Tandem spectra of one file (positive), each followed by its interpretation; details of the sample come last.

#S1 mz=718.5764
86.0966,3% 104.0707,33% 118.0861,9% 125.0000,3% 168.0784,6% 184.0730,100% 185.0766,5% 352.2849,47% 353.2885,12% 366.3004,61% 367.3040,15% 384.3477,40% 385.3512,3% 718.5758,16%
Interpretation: ether phosphatidylcholine; PC O-32:1; C40H80NO7P; [M+H]+. RT 17.1 min.
Annotated peaks: 104.0707 C4H10NO2+; 118.0861 C5H12NO2+; 168.0784 C5H15NO3P+; 184.0730 C5H15NO4P+; 352.2849 C21H38NO3+; 366.3004 C22H40NO3+; 384.3477 C23H46NO3+; 718.5758 C40H81NO7P+ precursor

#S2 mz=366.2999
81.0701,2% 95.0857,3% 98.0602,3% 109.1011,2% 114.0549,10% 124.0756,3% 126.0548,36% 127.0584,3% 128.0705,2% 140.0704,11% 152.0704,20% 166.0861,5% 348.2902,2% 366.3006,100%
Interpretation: [M+H]+ of C22H39NO3; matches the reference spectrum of CCCCCCCCCCCCCCCC(=O)c1c(O)c(C)n(C)c1O. The spectrum does not place double bonds or branches. Co-elutes with S1, which gives this ion as a fragment: possibly formed in the source. RT 17.2 min.
Annotated peaks: 81.0701 C6H9+; 95.0857 C7H11+; 98.0602 C5H8NO+; 109.1011 C8H13+; 114.0549 C5H8NO2+; 124.0756 C7H10NO+; 126.0548 C6H8NO2+; 128.0705 C6H10NO2+; 140.0704 C7H10NO2+; 152.0704 C8H10NO2+; 166.0861 C9H12NO2+; 348.2902 C22H38NO2+ loss of H2O; 366.3006 C22H40NO3+ precursor

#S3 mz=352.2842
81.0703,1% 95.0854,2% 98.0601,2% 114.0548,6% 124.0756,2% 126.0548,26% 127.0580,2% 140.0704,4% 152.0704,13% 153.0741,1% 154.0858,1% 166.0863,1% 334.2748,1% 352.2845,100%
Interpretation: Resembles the [M+H]+ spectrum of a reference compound (CCCCCCCCCCCCCC(=O)c1c(O)c(C)n(C)c1O, m/z 338.2690); the precursor differs by +CH2. So [M+H]+ of C21H37NO3. Likely change: one more CH2 (methylated form or homolog). Possibly an in-source product of S1. RT 17.2 min.
Annotated peaks: 81.0703 C6H9+; 95.0854 C7H11+; 98.0601 C5H8NO+; 114.0548 C5H8NO2+; 124.0756 C7H10NO+; 126.0548 C6H8NO2+; 140.0704 C7H10NO2+; 152.0704 C8H10NO2+; 154.0858 C8H12NO2+; 166.0863 C9H12NO2+; 334.2748 C21H36NO2+ loss of H2O; 352.2845 C21H38NO3+ precursor

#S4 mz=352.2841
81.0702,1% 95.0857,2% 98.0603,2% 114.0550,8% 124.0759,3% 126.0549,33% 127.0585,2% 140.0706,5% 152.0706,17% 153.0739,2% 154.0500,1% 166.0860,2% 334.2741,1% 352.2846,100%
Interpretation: Level 3: related to the [M+H]+ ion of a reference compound, CCCCCCCCCCCCCC(=O)c1c(O)c(C)n(C)c1O, with +CH2 (+14.0157 Da). That gives C21H37NO3 ([M+H]+). Likely change: one more CH2 (methylated form or homolog). Co-elutes with S1, which gives this ion as a fragment: possibly formed in the source. RT 17.2 min.
Annotated peaks: 81.0702 C6H9+; 95.0857 C7H11+; 98.0603 C5H8NO+; 114.0550 C5H8NO2+; 124.0759 C7H10NO+; 126.0549 C6H8NO2+; 140.0706 C7H10NO2+; 152.0706 C8H10NO2+; 154.0500 C7H8NO3+; 166.0860 C9H12NO2+; 334.2741 C21H36NO2+ loss of H2O; 352.2846 C21H38NO3+ precursor

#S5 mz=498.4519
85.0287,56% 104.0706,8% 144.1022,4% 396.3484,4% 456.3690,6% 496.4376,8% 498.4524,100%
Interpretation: Composition C30H60NO4+; not identified further. Likely class: Fatty Acyls. (p = 0.99). RT 17.3 min.
Annotated peaks: 85.0287 C4H5O2+; 104.0706 C4H10NO2+; 144.1022 C7H14NO2+; 396.3484 C24H46NO3+; 498.4524 C30H60NO4+ precursor

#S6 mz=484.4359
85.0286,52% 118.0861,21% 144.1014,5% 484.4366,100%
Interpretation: Composition C29H58NO4+; not identified further. Likely class: Fatty Acyls. (p = 0.91). RT 17.3 min.
Annotated peaks: 85.0286 C4H5O2+; 118.0861 C5H12NO2+; 144.1014 C7H14NO2+; 484.4366 C29H58NO4+ precursor

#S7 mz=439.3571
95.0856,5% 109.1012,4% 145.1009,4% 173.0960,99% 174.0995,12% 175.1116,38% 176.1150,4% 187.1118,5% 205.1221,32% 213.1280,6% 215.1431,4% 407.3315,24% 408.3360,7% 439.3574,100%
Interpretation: Composition C30H47O2+; not identified further. Likely class: Steroids and steroid derivatives. (p = 0.98). RT 17.3 min.
Structure candidates for C30H46O2 [M+H]+, most likely first: COC1CCC2(C)C(=CC(=O)C3=C2CCC2(C)C3CCC2C(C)CCC(C)C2CC2C)C1 (in silico), p=8%; CCC(C=CC(C)C1CCC2C3=C(CCC21C)C1(C)CCC(OC)CC1=CC3=O)C(C)C (in silico), p=3%; something else, p=89%
Annotated peaks: 95.0856 C7H11+; 109.1012 C8H13+; 145.1009 C11H13+; 173.0960 C12H13O+; 175.1116 C12H15O+; 187.1118 C13H15O+; 205.1221 C13H17O2+; 213.1280 C15H17O+; 215.1431 C15H19O+; 407.3315 C29H43O+ loss of CH4O; 439.3574 C30H47O2+ precursor

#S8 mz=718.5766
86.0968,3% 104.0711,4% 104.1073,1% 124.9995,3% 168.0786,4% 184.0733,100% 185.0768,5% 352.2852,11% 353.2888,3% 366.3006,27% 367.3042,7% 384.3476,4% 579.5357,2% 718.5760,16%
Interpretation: ether phosphatidylcholine; PC O-32:1; C40H80NO7P; [M+H]+. RT 17.3 min.
Annotated peaks: 104.0711 C4H10NO2+; 184.0733 C5H15NO4P+; 352.2852 C21H38NO3+; 366.3006 C22H40NO3+; 384.3476 C23H46NO3+; 718.5760 C40H81NO7P+ precursor

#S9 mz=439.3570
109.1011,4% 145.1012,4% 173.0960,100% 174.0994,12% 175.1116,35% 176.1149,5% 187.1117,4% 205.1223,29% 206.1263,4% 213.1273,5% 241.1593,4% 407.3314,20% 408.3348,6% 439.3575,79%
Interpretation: Composition C30H47O2+; not identified further. Likely class: Steroids and steroid derivatives. (p = 0.98). RT 17.3 min.
Structure candidates for C30H46O2 [M+H]+, most likely first: COC1CCC2(C)C(=CC(=O)C3=C2CCC2(C)C3CCC2C(C)CCC(C)C2CC2C)C1 (in silico), p=8%; CCC(C=CC(C)C1CCC2C3=C(CCC21C)C1(C)CCC(OC)CC1=CC3=O)C(C)C (in silico), p=3%; something else, p=89%
Annotated peaks: 145.1012 C11H13+; 173.0960 C12H13O+; 175.1116 C12H15O+; 205.1223 C13H17O2+; 213.1273 C15H17O+; 407.3314 C29H43O+ loss of CH4O; 439.3575 C30H47O2+ precursor

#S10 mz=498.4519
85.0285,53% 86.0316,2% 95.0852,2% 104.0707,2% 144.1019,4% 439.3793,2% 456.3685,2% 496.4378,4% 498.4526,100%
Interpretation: CAR 23:0, C30H59NO4, [M+H]+; acylcarnitine by its class-specific fragments. RT 17.3 min.
Annotated peaks: 85.0285 C4H5O2+; 144.1019 C7H14NO2+; 498.4526 C30H60NO4+ precursor

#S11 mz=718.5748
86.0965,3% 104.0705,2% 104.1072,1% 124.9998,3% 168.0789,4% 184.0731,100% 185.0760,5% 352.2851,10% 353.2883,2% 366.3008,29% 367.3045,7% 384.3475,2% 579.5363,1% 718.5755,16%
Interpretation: Level 3: PC O-32:1 | C40H80NO7P | [M+H]+. RT 17.3 min.
Annotated peaks: 184.0731 C5H15NO4P+; 352.2851 C21H38NO3+; 366.3008 C22H40NO3+; 718.5755 C40H81NO7P+ precursor

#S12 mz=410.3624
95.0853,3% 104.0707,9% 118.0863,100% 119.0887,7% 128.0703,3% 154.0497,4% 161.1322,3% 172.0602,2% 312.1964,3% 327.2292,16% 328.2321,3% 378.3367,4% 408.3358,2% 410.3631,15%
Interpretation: Likely formula C25H47NO3 ([M+H]+, ion C25H48NO3+). Likely class: Carboxylic acids and derivatives. (p = 0.91). RT 17.3 min.
Annotated peaks: 104.0707 C4H10NO2+; 118.0863 C5H12NO2+; 378.3367 C24H44NO2+ loss of CH4O; 410.3631 C25H48NO3+ precursor

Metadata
Organism: Melophlus (sponge)
This injection: extract: dichloromethane-methanol (1:1); material: frozen sponge tissue; method: C18 reversed phase, positive ESI, Bruker ImpactII Qq-TOF; setting: Guam
Study: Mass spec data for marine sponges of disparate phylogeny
Tags: Marine sponge, Natural products
Repository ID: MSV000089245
